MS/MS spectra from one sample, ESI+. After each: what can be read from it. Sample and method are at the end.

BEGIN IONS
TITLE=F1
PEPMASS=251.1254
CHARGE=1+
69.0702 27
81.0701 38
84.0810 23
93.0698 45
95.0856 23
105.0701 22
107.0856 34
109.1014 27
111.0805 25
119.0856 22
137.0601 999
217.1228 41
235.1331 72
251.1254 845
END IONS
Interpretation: Ion formula C12H20NaO4+; adduct and structure open. It comes off at 3.6 min.
Peaks: m/z 93.0698 C7H9+ | m/z 137.0601 C8H9O2+ | m/z 251.1254 C12H20NaO4+ (precursor)

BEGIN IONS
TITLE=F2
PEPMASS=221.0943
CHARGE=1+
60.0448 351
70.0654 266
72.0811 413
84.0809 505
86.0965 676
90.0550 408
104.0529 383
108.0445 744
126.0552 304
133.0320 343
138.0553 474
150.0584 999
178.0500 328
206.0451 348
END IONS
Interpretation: Likely formula C8H16N2O3S ([M+H]+, ion C8H17N2O3S+). It comes off at 0.5 min.
Peaks: m/z 60.0448 C2H6NO+ | m/z 70.0654 C4H8N+ | m/z 72.0811 C4H10N+ | m/z 84.0809 C5H10N+ | m/z 86.0965 C5H12N+ | m/z 90.0550 C3H8NO2+ | m/z 104.0529 C4H10NS+ | m/z 108.0445 C6H6NO+ | m/z 126.0552 C6H8NO2+ | m/z 133.0320 C5H9O2S+ | m/z 138.0553 C7H8NO2+ | m/z 150.0584 C5H12NO2S+
Chance of each structure for C8H16N2O3S [M+H]+: Alanyl-methionine, CSCCC(NC(=O)C(C)N)C(=O)O, p=0.40 | not listed, p=0.60

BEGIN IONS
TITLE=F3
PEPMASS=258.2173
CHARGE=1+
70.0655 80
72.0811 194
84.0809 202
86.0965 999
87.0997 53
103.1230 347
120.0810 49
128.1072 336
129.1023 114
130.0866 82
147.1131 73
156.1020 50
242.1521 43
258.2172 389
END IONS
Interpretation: Likely formula C13H27N3O2 ([M+H]+, ion C13H28N3O2+). Likely class: Carboxylic acids and derivatives. It comes off at 1.3 min.
Peaks: m/z 70.0655 C4H8N+ | m/z 72.0811 C4H10N+ | m/z 84.0809 C5H10N+ | m/z 86.0965 C5H12N+ | m/z 103.1230 C5H15N2+ | m/z 120.0810 C8H10N+ | m/z 128.1072 C7H14NO+ | m/z 129.1023 C6H13N2O+ | m/z 130.0866 C6H12NO2+ | m/z 147.1131 C6H15N2O2+ | m/z 156.1020 C8H14NO2+ | m/z 258.2172 C13H28N3O2+ (precursor)

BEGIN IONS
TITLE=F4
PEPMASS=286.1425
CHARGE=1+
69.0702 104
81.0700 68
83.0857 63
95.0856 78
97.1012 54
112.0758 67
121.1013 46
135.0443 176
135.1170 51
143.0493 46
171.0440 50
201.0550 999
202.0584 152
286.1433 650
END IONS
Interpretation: Formula C17H19NO3, ion [M+H]+. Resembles Piperine (O=C(C=CC=Cc1ccc2c(c1)OCO2)N1CCCCC1) but not peak for peak; possibly an isomer. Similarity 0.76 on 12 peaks. It comes off at 4.7 min.
Peaks: m/z 69.0702 C5H9+ | m/z 112.0758 C6H10NO+ | m/z 135.0443 C8H7O2+ | m/z 143.0493 C10H7O+ | m/z 171.0440 C11H7O2+ | m/z 201.0550 C12H9O3+ | m/z 286.1433 C17H20NO3+ (precursor)

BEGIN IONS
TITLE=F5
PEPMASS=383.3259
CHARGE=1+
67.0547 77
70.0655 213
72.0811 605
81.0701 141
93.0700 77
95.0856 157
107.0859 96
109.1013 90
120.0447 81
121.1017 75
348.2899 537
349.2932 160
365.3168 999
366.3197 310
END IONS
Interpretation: Likely formula C22H42N2O3 ([M+H]+, ion C22H43N2O3+). It comes off at 4.0 min.
Peaks: m/z 67.0547 C5H7+ | m/z 70.0655 C4H8N+ | m/z 72.0811 C4H10N+ | m/z 81.0701 C6H9+ | m/z 93.0700 C7H9+ | m/z 95.0856 C7H11+ | m/z 107.0859 C8H11+ | m/z 109.1013 C8H13+ | m/z 120.0447 C7H6NO+ | m/z 121.1017 C9H13+ | m/z 348.2899 C22H38NO2+ | m/z 365.3168 C22H41N2O2+

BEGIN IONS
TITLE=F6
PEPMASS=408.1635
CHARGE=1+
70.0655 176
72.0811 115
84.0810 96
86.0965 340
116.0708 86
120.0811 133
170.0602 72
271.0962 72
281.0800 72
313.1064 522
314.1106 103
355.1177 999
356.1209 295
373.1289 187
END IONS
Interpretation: Ion formula C20H26NO8+; adduct and structure open. It comes off at 3.1 min.
Peaks: m/z 170.0602 C11H8NO+ | m/z 271.0962 C16H15O4+ | m/z 281.0800 C17H13O4+ | m/z 313.1064 C18H17O5+ | m/z 355.1177 C20H19O6+ | m/z 373.1289 C20H21O7+

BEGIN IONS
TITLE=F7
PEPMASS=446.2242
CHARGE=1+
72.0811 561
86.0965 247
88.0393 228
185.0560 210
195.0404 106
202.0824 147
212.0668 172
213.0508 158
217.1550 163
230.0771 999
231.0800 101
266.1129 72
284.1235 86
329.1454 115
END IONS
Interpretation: Likely formula C18H31N5O8 ([M+H]+, ion C18H32N5O8+). It comes off at 1.1 min.
Peaks: m/z 72.0811 C4H10N+ | m/z 86.0965 C5H12N+ | m/z 88.0393 C3H6NO2+ | m/z 185.0560 C7H9N2O4+ | m/z 195.0404 C8H7N2O4+ | m/z 202.0824 C7H12N3O4+ | m/z 212.0668 C8H10N3O4+ | m/z 213.0508 C8H9N2O5+ | m/z 217.1550 C10H21N2O3+ | m/z 230.0771 C8H12N3O5+ | m/z 266.1129 C12H16N3O4+ | m/z 284.1235 C12H18N3O5+ | m/z 329.1454 C13H21N4O6+
Chance of each structure for C18H31N5O8 [M+H]+: CC(C)C(NC(=O)C(NC(=O)C(CC(N)=O)NC(=O)C(N)CC(=O)O)C(C)C)C(=O)O (in silico), p=0.18 | not listed, p=0.82

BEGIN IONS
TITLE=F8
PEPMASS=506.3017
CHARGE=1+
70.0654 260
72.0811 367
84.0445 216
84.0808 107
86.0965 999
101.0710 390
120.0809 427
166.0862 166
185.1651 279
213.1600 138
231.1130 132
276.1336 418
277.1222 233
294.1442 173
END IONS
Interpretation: Likely formula C25H39N5O6 ([M+H]+, ion C25H40N5O6+). It comes off at 2.5 min.
Peaks: m/z 70.0654 C4H8N+ | m/z 72.0811 C4H10N+ | m/z 84.0445 C4H6NO+ | m/z 84.0808 C5H10N+ | m/z 86.0965 C5H12N+ | m/z 101.0710 C4H9N2O+ | m/z 120.0809 C8H10N+ | m/z 166.0862 C9H12NO2+ | m/z 185.1651 C10H21N2O+ | m/z 213.1600 C11H21N2O2+ | m/z 231.1130 C13H15N2O2+ | m/z 276.1336 C14H18N3O3+ | m/z 277.1222 C19H17O2+ | m/z 294.1442 C14H20N3O4+
Chance of each structure for C25H39N5O6 [M+H]+: CCC(C)C(N)C(=O)NC(C(=O)NC(CCC(N)=O)C(=O)NC(Cc1ccccc1)C(=O)O)C(C)C (in silico), p=0.15 | not listed, p=0.85

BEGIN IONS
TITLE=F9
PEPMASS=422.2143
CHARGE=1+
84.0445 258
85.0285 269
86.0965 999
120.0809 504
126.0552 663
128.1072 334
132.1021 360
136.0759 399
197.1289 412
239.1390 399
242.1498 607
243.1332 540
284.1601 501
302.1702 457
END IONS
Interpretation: Ion formula C17H32N3O9+; adduct and structure open. This ion alone may not settle the call. It comes off at 1.2 min.
Peaks: m/z 84.0445 C4H6NO+ | m/z 85.0285 C4H5O2+ | m/z 86.0965 C5H12N+ | m/z 120.0809 C8H10N+ | m/z 126.0552 C6H8NO2+ | m/z 128.1072 C7H14NO+ | m/z 132.1021 C6H14NO2+ | m/z 136.0759 C8H10NO+ | m/z 197.1289 C10H17N2O2+ | m/z 239.1390 C12H19N2O3+ | m/z 242.1498 C11H20N3O3+ | m/z 243.1332 C11H19N2O4+ | m/z 284.1601 C13H22N3O4+ | m/z 302.1702 C13H24N3O5+

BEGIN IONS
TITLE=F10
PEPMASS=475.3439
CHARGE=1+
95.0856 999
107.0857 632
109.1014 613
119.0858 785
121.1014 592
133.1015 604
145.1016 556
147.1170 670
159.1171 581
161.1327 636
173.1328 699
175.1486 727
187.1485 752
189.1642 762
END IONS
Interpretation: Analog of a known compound (CC(C(O)C=CC(C)(C)O)C1CCC2(C)C3C(=O)C=C4C(CCC(O)C4(C)C)C3(C)CCC12C); mass difference +1.9793, +O -CH2. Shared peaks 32, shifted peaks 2. So [M+H]+ of C29H46O5. The link is tentative. It comes off at 4.4 min.
Peaks: m/z 95.0856 C7H11+ | m/z 107.0857 C8H11+ | m/z 109.1014 C8H13+ | m/z 119.0858 C9H11+ | m/z 121.1014 C9H13+ | m/z 133.1015 C10H13+ | m/z 145.1016 C11H13+ | m/z 147.1170 C11H15+ | m/z 159.1171 C12H15+ | m/z 161.1327 C12H17+ | m/z 173.1328 C13H17+ | m/z 175.1486 C13H19+ | m/z 187.1485 C14H19+ | m/z 189.1642 C14H21+

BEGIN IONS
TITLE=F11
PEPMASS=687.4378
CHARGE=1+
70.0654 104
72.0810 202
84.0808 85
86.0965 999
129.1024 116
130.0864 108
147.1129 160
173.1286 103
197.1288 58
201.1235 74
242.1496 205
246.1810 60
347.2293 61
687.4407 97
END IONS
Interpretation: Likely formula C31H58N8O9 ([M+H]+, ion C31H59N8O9+). Likely class: Carboxylic acids and derivatives. It comes off at 1.8 min.
Peaks: m/z 70.0654 C4H8N+ | m/z 72.0810 C4H10N+ | m/z 84.0808 C5H10N+ | m/z 86.0965 C5H12N+ | m/z 129.1024 C6H13N2O+ | m/z 130.0864 C6H12NO2+ | m/z 147.1129 C6H15N2O2+ | m/z 173.1286 C8H17N2O2+ | m/z 197.1288 C10H17N2O2+ | m/z 201.1235 C9H17N2O3+ | m/z 242.1496 C11H20N3O3+ | m/z 246.1810 C11H24N3O3+ | m/z 687.4407 C31H59N8O9+ (precursor)
Chance of each structure for C31H58N8O9 [M+H]+: CCC(C)C(N)C(=O)NC(CCC(N)=O)C(=O)NC(C(=O)NC(C(=O)NC(C(=O)NC(CCCCN)C(=O)O)C(C)C)C(C)O)C(C)C (in silico), p=0.10 | not listed, p=0.90

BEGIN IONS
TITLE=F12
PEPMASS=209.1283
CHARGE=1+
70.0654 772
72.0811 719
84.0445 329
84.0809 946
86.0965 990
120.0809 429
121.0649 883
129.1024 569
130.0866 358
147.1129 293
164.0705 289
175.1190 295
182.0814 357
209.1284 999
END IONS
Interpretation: Ion formula C11H17N2O2+; adduct and structure open. It comes off at 0.6 min.
Peaks: m/z 70.0654 C4H8N+ | m/z 72.0811 C4H10N+ | m/z 84.0445 C4H6NO+ | m/z 84.0809 C5H10N+ | m/z 86.0965 C5H12N+ | m/z 120.0809 C8H10N+ | m/z 121.0649 C8H9O+ | m/z 129.1024 C6H13N2O+ | m/z 130.0866 C6H12NO2+ | m/z 164.0705 C9H10NO2+ | m/z 209.1284 C11H17N2O2+ (precursor)

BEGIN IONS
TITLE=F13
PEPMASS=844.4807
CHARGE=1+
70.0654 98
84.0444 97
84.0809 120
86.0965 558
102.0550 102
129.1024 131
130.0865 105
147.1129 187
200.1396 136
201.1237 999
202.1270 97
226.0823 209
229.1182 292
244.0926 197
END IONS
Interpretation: Likely formula C37H65N9O13 ([M+H]+, ion C37H66N9O13+). It comes off at 2.5 min.
Peaks: m/z 70.0654 C4H8N+ | m/z 84.0444 C4H6NO+ | m/z 84.0809 C5H10N+ | m/z 86.0965 C5H12N+ | m/z 102.0550 C4H8NO2+ | m/z 129.1024 C6H13N2O+ | m/z 130.0865 C6H12NO2+ | m/z 147.1129 C6H15N2O2+ | m/z 200.1396 C9H18N3O2+ | m/z 201.1237 C9H17N2O3+

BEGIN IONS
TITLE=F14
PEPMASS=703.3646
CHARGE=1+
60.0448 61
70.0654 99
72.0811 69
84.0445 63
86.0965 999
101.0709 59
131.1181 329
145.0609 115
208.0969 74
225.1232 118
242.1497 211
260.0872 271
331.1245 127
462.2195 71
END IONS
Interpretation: Likely formula C29H50N8O12 ([M+H]+, ion C29H51N8O12+). It comes off at 2.0 min.
Peaks: m/z 60.0448 C2H6NO+ | m/z 70.0654 C4H8N+ | m/z 72.0811 C4H10N+ | m/z 84.0445 C4H6NO+ | m/z 86.0965 C5H12N+ | m/z 101.0709 C4H9N2O+ | m/z 131.1181 C6H15N2O+ | m/z 145.0609 C5H9N2O3+ | m/z 208.0969 C11H14NO3+ | m/z 225.1232 C11H17N2O3+ | m/z 242.1497 C11H20N3O3+

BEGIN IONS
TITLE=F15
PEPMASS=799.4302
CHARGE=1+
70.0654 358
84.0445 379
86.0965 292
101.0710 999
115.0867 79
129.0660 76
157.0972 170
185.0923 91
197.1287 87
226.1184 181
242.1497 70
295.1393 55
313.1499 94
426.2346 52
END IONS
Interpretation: Likely formula C34H58N10O12 ([M+H]+, ion C34H59N10O12+). It comes off at 2.4 min.
Peaks: m/z 70.0654 C4H8N+ | m/z 84.0445 C4H6NO+ | m/z 86.0965 C5H12N+ | m/z 101.0710 C4H9N2O+ | m/z 115.0867 C5H11N2O+ | m/z 129.0660 C5H9N2O2+ | m/z 157.0972 C7H13N2O2+ | m/z 185.0923 C8H13N2O3+ | m/z 197.1287 C10H17N2O2+ | m/z 226.1184 C10H16N3O3+

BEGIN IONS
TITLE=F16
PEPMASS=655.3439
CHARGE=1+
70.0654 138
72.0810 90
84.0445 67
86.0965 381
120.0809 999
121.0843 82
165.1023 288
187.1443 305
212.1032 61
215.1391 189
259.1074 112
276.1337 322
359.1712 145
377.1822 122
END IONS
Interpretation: Likely formula C33H46N6O8 ([M+H]+, ion C33H47N6O8+). Likely class: Carboxylic acids and derivatives. It comes off at 3.1 min.
Peaks: m/z 70.0654 C4H8N+ | m/z 72.0810 C4H10N+ | m/z 84.0445 C4H6NO+ | m/z 86.0965 C5H12N+ | m/z 120.0809 C8H10N+ | m/z 165.1023 C9H13N2O+ | m/z 187.1443 C9H19N2O2+ | m/z 212.1032 C9H14N3O3+ | m/z 215.1391 C10H19N2O3+ | m/z 259.1074 C14H15N2O3+ | m/z 276.1337 C14H18N3O3+ | m/z 377.1822 C18H25N4O5+

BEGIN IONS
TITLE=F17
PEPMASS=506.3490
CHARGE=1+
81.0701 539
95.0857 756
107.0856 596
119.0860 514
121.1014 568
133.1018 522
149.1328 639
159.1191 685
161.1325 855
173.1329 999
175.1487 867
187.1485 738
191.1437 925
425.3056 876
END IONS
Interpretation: Ion formula C29H48NO6+; adduct and structure open. It comes off at 4.4 min.
Peaks: m/z 81.0701 C6H9+ | m/z 95.0857 C7H11+ | m/z 107.0856 C8H11+ | m/z 119.0860 C9H11+ | m/z 121.1014 C9H13+ | m/z 133.1018 C10H13+ | m/z 149.1328 C11H17+ | m/z 161.1325 C12H17+ | m/z 173.1329 C13H17+ | m/z 175.1487 C13H19+ | m/z 187.1485 C14H19+ | m/z 191.1437 C13H19O+ | m/z 425.3056 C28H41O3+

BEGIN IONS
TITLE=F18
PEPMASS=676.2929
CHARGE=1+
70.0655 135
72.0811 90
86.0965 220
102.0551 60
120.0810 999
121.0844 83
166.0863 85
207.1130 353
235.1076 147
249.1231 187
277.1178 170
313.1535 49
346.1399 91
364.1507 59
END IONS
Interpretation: Likely formula C35H41N5O9 ([M+H]+, ion C35H42N5O9+). It comes off at 3.2 min.
Peaks: m/z 70.0655 C4H8N+ | m/z 72.0811 C4H10N+ | m/z 86.0965 C5H12N+ | m/z 102.0551 C4H8NO2+ | m/z 120.0810 C8H10N+ | m/z 166.0863 C9H12NO2+ | m/z 207.1130 C11H15N2O2+ | m/z 235.1076 C12H15N2O3+ | m/z 249.1231 C13H17N2O3+ | m/z 277.1178 C14H17N2O4+ | m/z 346.1399 C17H20N3O5+ | m/z 364.1507 C17H22N3O6+
Chance of each structure for C35H41N5O9 [M+H]+: NC(Cc1ccccc1)C(=O)NC(CCC(=O)O)C(=O)NC(CO)C(=O)NC(Cc1ccccc1)C(=O)NC(Cc1ccccc1)C(=O)O (in silico), p=0.19 | NC(CO)C(=O)NC(Cc1ccccc1)C(=O)NC(CCC(=O)O)C(=O)NC(Cc1ccccc1)C(=O)NC(Cc1ccccc1)C(=O)O (in silico), p=0.03 | not listed, p=0.78

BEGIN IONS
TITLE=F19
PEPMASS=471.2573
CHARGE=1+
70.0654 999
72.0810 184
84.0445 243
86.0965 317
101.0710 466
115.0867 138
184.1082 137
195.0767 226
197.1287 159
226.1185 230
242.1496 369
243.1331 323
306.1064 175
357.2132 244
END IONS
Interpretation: Likely formula C20H34N6O7 ([M+H]+, ion C20H35N6O7+). It comes off at 1.8 min.
Peaks: m/z 70.0654 C4H8N+ | m/z 72.0810 C4H10N+ | m/z 84.0445 C4H6NO+ | m/z 86.0965 C5H12N+ | m/z 101.0710 C4H9N2O+ | m/z 115.0867 C5H11N2O+ | m/z 184.1082 C8H14N3O2+ | m/z 195.0767 C9H11N2O3+ | m/z 197.1287 C10H17N2O2+ | m/z 226.1185 C10H16N3O3+ | m/z 242.1496 C11H20N3O3+ | m/z 243.1331 C11H19N2O4+ | m/z 306.1064 C9H16N5O7+ | m/z 357.2132 C16H29N4O5+
Chance of each structure for C20H34N6O7 [M+H]+: CC(C)CC(NC(=O)C(CCC(N)=O)NC(=O)C1CCCN1C(=O)C(N)CC(N)=O)C(=O)O (in silico), p=0.09 | CCC(C)C(NC(=O)C(CCC(N)=O)NC(=O)C1CCCN1C(=O)C(N)CC(N)=O)C(=O)O (in silico), p=0.04 | not listed, p=0.87

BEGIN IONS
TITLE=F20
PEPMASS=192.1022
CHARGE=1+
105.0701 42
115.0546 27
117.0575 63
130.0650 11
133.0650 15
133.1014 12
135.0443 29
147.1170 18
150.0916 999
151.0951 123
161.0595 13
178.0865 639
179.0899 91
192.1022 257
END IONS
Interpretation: Ion formula C11H14NO2+; adduct and structure open. It comes off at 3.7 min.
Peaks: m/z 105.0701 C8H9+ | m/z 150.0916 C9H12NO+ | m/z 178.0865 C10H12NO2+ | m/z 192.1022 C11H14NO2+ (precursor)

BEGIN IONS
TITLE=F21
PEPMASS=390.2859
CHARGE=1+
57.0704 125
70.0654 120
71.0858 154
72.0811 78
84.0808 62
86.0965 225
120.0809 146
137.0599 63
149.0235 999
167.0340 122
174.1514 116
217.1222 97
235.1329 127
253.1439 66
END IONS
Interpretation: Ion formula C20H40NO6+; adduct and structure open. This ion alone may not settle the call. It comes off at 3.1 min.
Peaks: m/z 57.0704 C4H9+ | m/z 70.0654 C4H8N+ | m/z 71.0858 C5H11+ | m/z 72.0811 C4H10N+ | m/z 84.0808 C5H10N+ | m/z 86.0965 C5H12N+ | m/z 120.0809 C8H10N+ | m/z 137.0599 C8H9O2+ | m/z 149.0235 C8H5O3+ | m/z 167.0340 C8H7O4+

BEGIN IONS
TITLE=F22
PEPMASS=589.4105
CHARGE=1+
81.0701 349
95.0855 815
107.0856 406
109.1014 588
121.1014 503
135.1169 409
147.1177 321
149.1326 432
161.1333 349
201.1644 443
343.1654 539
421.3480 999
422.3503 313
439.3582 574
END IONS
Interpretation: Ion formula C35H57O7+; adduct and structure open. Likely class: Prenol lipids. It comes off at 4.6 min.
Peaks: m/z 81.0701 C6H9+ | m/z 95.0855 C7H11+ | m/z 107.0856 C8H11+ | m/z 109.1014 C8H13+ | m/z 121.1014 C9H13+ | m/z 135.1169 C10H15+ | m/z 147.1177 C11H15+ | m/z 149.1326 C11H17+ | m/z 161.1333 C12H17+ | m/z 201.1644 C15H21+ | m/z 421.3480 C30H45O+ | m/z 439.3582 C30H47O2+

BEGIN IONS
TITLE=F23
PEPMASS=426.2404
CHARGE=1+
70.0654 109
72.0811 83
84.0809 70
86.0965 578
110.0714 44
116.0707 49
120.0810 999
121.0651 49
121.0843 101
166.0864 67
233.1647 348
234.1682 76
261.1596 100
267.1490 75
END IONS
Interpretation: Likely formula C24H31N3O4 ([M+H]+, ion C24H32N3O4+). Likely class: Polypeptides. It comes off at 3.1 min.
Peaks: m/z 70.0654 C4H8N+ | m/z 72.0811 C4H10N+ | m/z 84.0809 C5H10N+ | m/z 86.0965 C5H12N+ | m/z 110.0714 C5H8N3+ | m/z 116.0707 C5H10NO2+ | m/z 120.0810 C8H10N+ | m/z 121.0651 C8H9O+ | m/z 166.0864 C9H12NO2+ | m/z 233.1647 C14H21N2O+ | m/z 261.1596 C15H21N2O2+ | m/z 267.1490 C17H19N2O+
Chance of each structure for C24H31N3O4 [M+H]+: Ile-Phe-Phe, CCC(C)C(N)C(=O)NC(Cc1ccccc1)C(=O)NC(Cc1ccccc1)C(=O)O, p=0.44 | Leu-Phe-Phe, CC(C)CC(N)C(=O)NC(Cc1ccccc1)C(=O)NC(Cc1ccccc1)C(=O)O, p=0.09 | not listed, p=0.47

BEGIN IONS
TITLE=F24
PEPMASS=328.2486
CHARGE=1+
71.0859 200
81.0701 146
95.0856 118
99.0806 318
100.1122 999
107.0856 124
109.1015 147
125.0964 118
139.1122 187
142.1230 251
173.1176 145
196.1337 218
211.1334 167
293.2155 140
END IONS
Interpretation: Ion formula C18H34NO4+; adduct and structure open. It comes off at 3.5 min.
Peaks: m/z 71.0859 C5H11+ | m/z 81.0701 C6H9+ | m/z 95.0856 C7H11+ | m/z 99.0806 C6H11O+ | m/z 100.1122 C6H14N+ | m/z 107.0856 C8H11+ | m/z 109.1015 C8H13+ | m/z 125.0964 C8H13O+ | m/z 139.1122 C9H15O+ | m/z 142.1230 C8H16NO+ | m/z 173.1176 C9H17O3+ | m/z 196.1337 C11H18NO2+ | m/z 211.1334 C12H19O3+

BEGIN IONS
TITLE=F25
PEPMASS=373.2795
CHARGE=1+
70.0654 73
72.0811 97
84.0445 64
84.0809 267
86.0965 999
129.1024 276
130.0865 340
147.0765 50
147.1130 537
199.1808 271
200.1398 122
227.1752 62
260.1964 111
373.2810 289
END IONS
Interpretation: [M+H]+ of C18H36N4O4. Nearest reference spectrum isoleucylisoleucyllysine, CCC(C)C(N)C(=O)NC(C(=O)NC(CCCCN)C(=O)O)C(C)CC; the fit is partial, so an isomer is as likely. It comes off at 0.6 min.
Peaks: m/z 70.0654 C4H8N+ | m/z 72.0811 C4H10N+ | m/z 84.0445 C4H6NO+ | m/z 84.0809 C5H10N+ | m/z 86.0965 C5H12N+ | m/z 129.1024 C6H13N2O+ | m/z 130.0865 C6H12NO2+ | m/z 147.1130 C6H15N2O2+ | m/z 199.1808 C11H23N2O+ | m/z 227.1752 C12H23N2O2+ | m/z 260.1964 C12H26N3O3+ | m/z 373.2810 C18H37N4O4+ (precursor)

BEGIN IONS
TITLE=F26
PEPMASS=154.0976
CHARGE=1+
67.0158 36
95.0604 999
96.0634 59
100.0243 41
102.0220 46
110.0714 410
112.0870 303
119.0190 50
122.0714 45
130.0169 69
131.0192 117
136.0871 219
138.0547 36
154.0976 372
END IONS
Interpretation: Tentative: N-Acetylhistamine (C7H11N3O, [M+H]+), CC(=O)NCCc1c[nH]cn1, or a close isomer. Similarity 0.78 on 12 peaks. It comes off at 0.3 min.
Peaks: m/z 95.0604 C5H7N2+ | m/z 112.0870 C5H10N3+ | m/z 136.0871 C7H10N3+ | m/z 154.0976 C7H12N3O+ (precursor)

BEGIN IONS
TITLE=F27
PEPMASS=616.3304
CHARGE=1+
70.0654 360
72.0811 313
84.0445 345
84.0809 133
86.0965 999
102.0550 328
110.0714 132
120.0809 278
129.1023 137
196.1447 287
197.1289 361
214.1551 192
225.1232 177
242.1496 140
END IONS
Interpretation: Likely formula C26H45N7O10 ([M+H]+, ion C26H46N7O10+). It comes off at 2.2 min.
Peaks: m/z 70.0654 C4H8N+ | m/z 72.0811 C4H10N+ | m/z 84.0445 C4H6NO+ | m/z 84.0809 C5H10N+ | m/z 86.0965 C5H12N+ | m/z 102.0550 C4H8NO2+ | m/z 110.0714 C5H8N3+ | m/z 120.0809 C8H10N+ | m/z 129.1023 C6H13N2O+ | m/z 196.1447 C10H18N3O+ | m/z 197.1289 C10H17N2O2+ | m/z 214.1551 C10H20N3O2+ | m/z 225.1232 C11H17N2O3+ | m/z 242.1496 C11H20N3O3+

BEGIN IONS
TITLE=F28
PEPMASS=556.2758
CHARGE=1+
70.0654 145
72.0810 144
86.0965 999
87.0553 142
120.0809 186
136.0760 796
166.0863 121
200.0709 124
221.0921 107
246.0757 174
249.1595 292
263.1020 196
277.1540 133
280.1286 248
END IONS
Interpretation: Likely formula C28H37N5O7 ([M+H]+, ion C28H38N5O7+). It comes off at 2.6 min.
Peaks: m/z 70.0654 C4H8N+ | m/z 72.0810 C4H10N+ | m/z 86.0965 C5H12N+ | m/z 87.0553 C3H7N2O+ | m/z 120.0809 C8H10N+ | m/z 136.0760 C8H10NO+ | m/z 166.0863 C9H12NO2+ | m/z 200.0709 C12H10NO2+ | m/z 221.0921 C11H13N2O3+ | m/z 249.1595 C14H21N2O2+ | m/z 263.1020 C13H15N2O4+ | m/z 277.1540 C15H21N2O3+ | m/z 280.1286 C13H18N3O4+
Chance of each structure for C28H37N5O7 [M+H]+: CCC(C)C(N)C(=O)NC(Cc1ccc(O)cc1)C(=O)NC(CC(N)=O)C(=O)NC(Cc1ccccc1)C(=O)O (in silico), p=0.12 | not listed, p=0.88

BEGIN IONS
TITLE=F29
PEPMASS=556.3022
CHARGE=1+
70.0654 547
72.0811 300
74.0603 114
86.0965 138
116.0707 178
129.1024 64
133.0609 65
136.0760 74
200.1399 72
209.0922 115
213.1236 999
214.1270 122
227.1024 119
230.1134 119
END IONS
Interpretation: Likely formula C25H41N5O9 ([M+H]+, ion C25H42N5O9+). It comes off at 1.9 min.
Peaks: m/z 70.0654 C4H8N+ | m/z 72.0811 C4H10N+ | m/z 74.0603 C3H8NO+ | m/z 86.0965 C5H12N+ | m/z 116.0707 C5H10NO2+ | m/z 129.1024 C6H13N2O+ | m/z 133.0609 C4H9N2O3+ | m/z 136.0760 C8H10NO+ | m/z 200.1399 C9H18N3O2+ | m/z 209.0922 C10H13N2O3+ | m/z 213.1236 C10H17N2O3+ | m/z 227.1024 C10H15N2O4+ | m/z 230.1134 C9H16N3O4+
Chance of each structure for C25H41N5O9 [M+H]+: CC(=O)NC(C(=O)NC(C(=O)NC(C(=O)N1CCCC1C(=O)N1CCCC1C(=O)O)C(C)C)C(C)O)C(C)O (in silico), p=0.20 | not listed, p=0.80

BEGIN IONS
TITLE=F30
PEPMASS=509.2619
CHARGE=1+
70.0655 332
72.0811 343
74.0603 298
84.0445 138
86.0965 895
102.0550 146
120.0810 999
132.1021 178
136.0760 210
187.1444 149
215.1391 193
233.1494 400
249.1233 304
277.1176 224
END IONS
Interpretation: Likely formula C24H36N4O8 ([M+H]+, ion C24H37N4O8+). It comes off at 2.4 min.
Peaks: m/z 70.0655 C4H8N+ | m/z 72.0811 C4H10N+ | m/z 74.0603 C3H8NO+ | m/z 84.0445 C4H6NO+ | m/z 86.0965 C5H12N+ | m/z 102.0550 C4H8NO2+ | m/z 120.0810 C8H10N+ | m/z 132.1021 C6H14NO2+ | m/z 136.0760 C8H10NO+ | m/z 187.1444 C9H19N2O2+ | m/z 215.1391 C10H19N2O3+ | m/z 233.1494 C10H21N2O4+ | m/z 249.1233 C13H17N2O3+ | m/z 277.1176 C14H17N2O4+

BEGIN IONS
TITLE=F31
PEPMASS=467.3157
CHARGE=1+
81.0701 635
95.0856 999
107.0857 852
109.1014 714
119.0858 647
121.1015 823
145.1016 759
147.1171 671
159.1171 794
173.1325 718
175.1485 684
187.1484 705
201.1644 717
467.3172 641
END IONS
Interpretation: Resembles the [M+H-H2O]+ spectrum of Asiatic Acid (CC1CCC2(C(=O)O)CCC3(C)C(=CCC4C5(C)CC(O)C(O)C(C)(CO)C5CCC43C)C2C1C, m/z 471.3469); the precursor differs by -H4. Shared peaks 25, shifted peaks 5. Ion formula C30H43O4+. Treat the relationship as a lead only. It comes off at 4.5 min.
Peaks: m/z 81.0701 C6H9+ | m/z 95.0856 C7H11+ | m/z 107.0857 C8H11+ | m/z 109.1014 C8H13+ | m/z 119.0858 C9H11+ | m/z 121.1015 C9H13+ | m/z 145.1016 C11H13+ | m/z 147.1171 C11H15+ | m/z 159.1171 C12H15+ | m/z 173.1325 C13H17+ | m/z 175.1485 C13H19+ | m/z 187.1484 C14H19+ | m/z 201.1644 C15H21+ | m/z 467.3172 C30H43O4+ (precursor)

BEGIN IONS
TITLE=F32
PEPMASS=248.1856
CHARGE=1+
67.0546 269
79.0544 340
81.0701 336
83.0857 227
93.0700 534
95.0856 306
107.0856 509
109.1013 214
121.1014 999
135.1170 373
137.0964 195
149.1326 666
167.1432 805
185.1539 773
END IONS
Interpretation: Likely formula C12H22O4 ([M+NH4]+, ion C12H26NO4+). It comes off at 3.9 min.
Peaks: m/z 67.0546 C5H7+ | m/z 79.0544 C6H7+ | m/z 81.0701 C6H9+ | m/z 83.0857 C6H11+ | m/z 93.0700 C7H9+ | m/z 95.0856 C7H11+ | m/z 107.0856 C8H11+ | m/z 109.1013 C8H13+ | m/z 121.1014 C9H13+ | m/z 135.1170 C10H15+ | m/z 137.0964 C9H13O+ | m/z 149.1326 C11H17+ | m/z 167.1432 C11H19O+ | m/z 185.1539 C11H21O2+

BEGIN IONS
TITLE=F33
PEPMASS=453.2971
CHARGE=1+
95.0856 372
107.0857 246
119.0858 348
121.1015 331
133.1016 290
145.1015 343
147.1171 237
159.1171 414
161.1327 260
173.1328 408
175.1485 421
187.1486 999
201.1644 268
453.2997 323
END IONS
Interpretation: Ion formula C29H41O4+; adduct and structure open. It comes off at 4.1 min.
Peaks: m/z 95.0856 C7H11+ | m/z 107.0857 C8H11+ | m/z 119.0858 C9H11+ | m/z 121.1015 C9H13+ | m/z 133.1016 C10H13+ | m/z 145.1015 C11H13+ | m/z 147.1171 C11H15+ | m/z 159.1171 C12H15+ | m/z 161.1327 C12H17+ | m/z 173.1328 C13H17+ | m/z 175.1485 C13H19+ | m/z 187.1486 C14H19+ | m/z 201.1644 C15H21+ | m/z 453.2997 C29H41O4+ (precursor)

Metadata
Organism or sample type: Mus musculus
Instrument: Q-Exactive
Preparation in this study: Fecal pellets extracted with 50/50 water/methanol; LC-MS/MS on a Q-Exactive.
Cage: 1
Time: collection 1
Extract: 50/50 water/methanol
Material: feces
Dose: 8 weeks
Treatment: intermittent hypoxia (IHH)
Medium: high-fat diet
Latitude and longitude as deposited: 32.84 N, 117.26 W
Setting: In chamber
Genotype: LDLR knockout
Title: Mouse Fecal Metabolites
Keywords: Mouse, Fecal, Feces
MassIVE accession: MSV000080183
